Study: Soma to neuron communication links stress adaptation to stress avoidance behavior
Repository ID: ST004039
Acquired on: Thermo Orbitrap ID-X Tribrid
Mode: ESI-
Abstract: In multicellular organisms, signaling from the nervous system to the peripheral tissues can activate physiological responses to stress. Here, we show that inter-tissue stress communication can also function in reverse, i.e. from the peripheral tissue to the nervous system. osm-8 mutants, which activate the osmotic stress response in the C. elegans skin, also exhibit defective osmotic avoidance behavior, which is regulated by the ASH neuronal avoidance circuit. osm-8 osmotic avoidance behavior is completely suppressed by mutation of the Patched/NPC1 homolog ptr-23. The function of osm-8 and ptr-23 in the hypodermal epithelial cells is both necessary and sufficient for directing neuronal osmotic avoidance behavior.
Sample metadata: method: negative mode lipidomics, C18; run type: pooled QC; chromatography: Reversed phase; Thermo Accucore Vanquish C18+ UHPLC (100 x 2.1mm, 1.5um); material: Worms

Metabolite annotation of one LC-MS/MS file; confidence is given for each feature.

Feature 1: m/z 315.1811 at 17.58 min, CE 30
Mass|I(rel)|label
315.1824|206|C16H27O6- (precursor)
258.3050|119|
234.9488|131|
204.1446|158|
87.0087|346|C3H3O3-
59.0138|1000|C2H3O2-
Which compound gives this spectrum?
Composition C16H27O6-; not identified further.

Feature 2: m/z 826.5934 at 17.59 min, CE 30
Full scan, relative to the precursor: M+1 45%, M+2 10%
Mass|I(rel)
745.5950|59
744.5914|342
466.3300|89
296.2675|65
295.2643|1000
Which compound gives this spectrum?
No annotation.

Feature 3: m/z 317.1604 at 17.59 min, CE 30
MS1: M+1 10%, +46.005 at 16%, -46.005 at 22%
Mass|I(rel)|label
317.1588|200|C15H25O7- (precursor)
239.9957|152|
235.9743|227|
202.1811|150|
143.0715|221|C7H11O3-
133.8966|153|
120.0093|178|
113.0614|335|C6H9O2-
109.1397|153|
102.0689|154|
99.0451|771|C5H7O2-
87.0088|407|C3H3O3-
78.9957|133|
59.0139|1000|C2H3O2-
57.0347|190|C3H5O-
50.9515|157|
Identity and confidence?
Composition C15H25O7-; not identified further.

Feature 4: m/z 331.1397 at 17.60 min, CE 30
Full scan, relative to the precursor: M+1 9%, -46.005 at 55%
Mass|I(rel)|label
292.0804|77|
271.1163|106|
143.0716|91|C7H11O3-
87.0090|80|C3H3O3-
73.8799|70|
59.0138|1000|C2H3O2-
50.9025|65|
What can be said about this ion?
Composition C15H23O8-; not identified further.

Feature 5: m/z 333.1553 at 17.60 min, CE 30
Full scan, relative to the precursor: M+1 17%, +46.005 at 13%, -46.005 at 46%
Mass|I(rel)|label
333.1523|235|C15H25O8- (precursor)
215.0484|189|
113.0605|251|C6H9O2-
87.0088|471|C3H3O3-
59.0138|1000|C2H3O2-
57.0346|227|C3H5O-
Which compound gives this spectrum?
Composition C15H25O8-; not identified further.

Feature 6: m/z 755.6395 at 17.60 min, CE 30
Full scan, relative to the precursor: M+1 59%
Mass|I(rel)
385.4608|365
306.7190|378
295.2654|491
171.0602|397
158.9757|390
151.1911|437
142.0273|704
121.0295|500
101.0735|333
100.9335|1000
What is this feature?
Not annotated.

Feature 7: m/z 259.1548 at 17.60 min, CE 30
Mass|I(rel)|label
259.1564|424|C13H23O5- (precursor)
250.0978|137|
158.1739|138|
104.8724|127|
87.0086|1000|C3H3O3-
73.0298|136|C3H5O2-
59.0138|471|C2H3O2-
57.0343|136|C3H5O-
What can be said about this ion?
Composition C13H23O5-; not identified further.

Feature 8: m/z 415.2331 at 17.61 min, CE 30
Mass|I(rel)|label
415.2272|139|
412.9305|127|
107.9545|113|
87.0090|218|C3H3O3-
59.0137|1000|C2H3O2-
Best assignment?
Composition C21H35O8-; not identified further.

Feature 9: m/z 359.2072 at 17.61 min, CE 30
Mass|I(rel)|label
172.0861|139|
113.0608|191|C6H9O2-
99.0454|153|C5H7O2-
87.0089|215|C3H3O3-
59.0138|1000|C2H3O2-
Identity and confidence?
Composition C18H31O7-; not identified further.

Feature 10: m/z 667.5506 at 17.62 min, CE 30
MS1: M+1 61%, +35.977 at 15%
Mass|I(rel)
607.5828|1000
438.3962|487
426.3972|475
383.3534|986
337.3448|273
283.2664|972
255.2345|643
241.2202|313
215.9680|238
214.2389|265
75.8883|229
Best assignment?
No annotation.

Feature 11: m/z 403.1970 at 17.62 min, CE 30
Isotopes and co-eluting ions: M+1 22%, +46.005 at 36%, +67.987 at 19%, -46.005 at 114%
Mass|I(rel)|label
308.0244|227|
113.0609|427|C6H9O2-
97.0660|291|C6H9O-
59.0139|1000|C2H3O2-
What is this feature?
Composition C19H31O9-; not identified further.

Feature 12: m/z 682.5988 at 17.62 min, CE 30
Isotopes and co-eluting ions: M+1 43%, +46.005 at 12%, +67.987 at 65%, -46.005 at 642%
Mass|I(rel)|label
636.5931|471|C40H78NO4- (CH2O2 lost)
623.5752|181|
622.5797|1000|C39H76NO4- (C2H4O2 lost)
380.3509|173|
352.0762|146|
87.0090|180|C3H3O3-
72.9387|125|
What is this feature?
Composition C41H80NO6-; not identified further.

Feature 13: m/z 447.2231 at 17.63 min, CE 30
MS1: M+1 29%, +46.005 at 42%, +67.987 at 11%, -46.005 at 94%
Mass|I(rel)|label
91.9235|267|
87.0089|418|C3H3O3-
78.0063|281|
59.0140|1000|C2H3O2-
Annotation?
Composition C21H35O10-; not identified further.

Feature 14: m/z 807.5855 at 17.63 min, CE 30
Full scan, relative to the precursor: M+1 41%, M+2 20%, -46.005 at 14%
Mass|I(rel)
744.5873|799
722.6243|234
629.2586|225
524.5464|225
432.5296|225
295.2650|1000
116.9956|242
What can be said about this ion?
Unassigned.

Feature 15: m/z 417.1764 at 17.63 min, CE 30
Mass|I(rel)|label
146.9936|89|C4H3O6-
117.9242|93|
59.0137|1000|C2H3O2-
57.0344|101|C3H5O-
Best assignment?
Composition C19H29O10-; not identified further.

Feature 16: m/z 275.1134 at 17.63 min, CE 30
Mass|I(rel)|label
255.1528|538|
237.7901|646|
73.0294|657|C3H5O2-
59.0139|1000|C2H3O2-
What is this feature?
Composition C12H19O7-; not identified further.

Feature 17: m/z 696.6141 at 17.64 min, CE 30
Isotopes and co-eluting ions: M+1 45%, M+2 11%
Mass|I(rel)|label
637.5969|173|
636.5936|1000|C40H78NO4- (C2H4O2 lost)
588.5730|47|C39H74NO2-
394.3687|57|C25H48NO2-
What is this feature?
Composition C42H82NO6-; not identified further.

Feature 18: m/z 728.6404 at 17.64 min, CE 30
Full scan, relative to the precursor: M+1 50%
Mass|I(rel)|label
669.6250|175|
668.6201|1000|C41H82NO5- (C2H4O2 lost)
438.3943|82|C27H52NO3-
426.3951|86|C26H52NO3-
383.3528|153|C24H47O3-
281.2488|87|C18H33O2-
255.2322|57|C16H31O2-
Annotation?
Ion C43H86NO7-, likely [M+CH3COO]- of C41H83NO5; structure open.

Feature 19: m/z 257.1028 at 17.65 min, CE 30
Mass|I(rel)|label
257.1023|1000|C12H17O6- (precursor)
155.0712|463|C8H11O3-
153.0912|411|C9H13O2-
97.0665|375|C6H9O-
87.0088|725|C3H3O3-
61.9791|380|
54.0101|396|
Best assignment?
Composition C12H17O6-; not identified further.

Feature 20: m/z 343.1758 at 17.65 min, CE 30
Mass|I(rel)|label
173.8984|440|
59.0139|1000|C2H3O2-
57.0343|463|C3H5O-
What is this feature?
Composition C17H27O7-; not identified further.
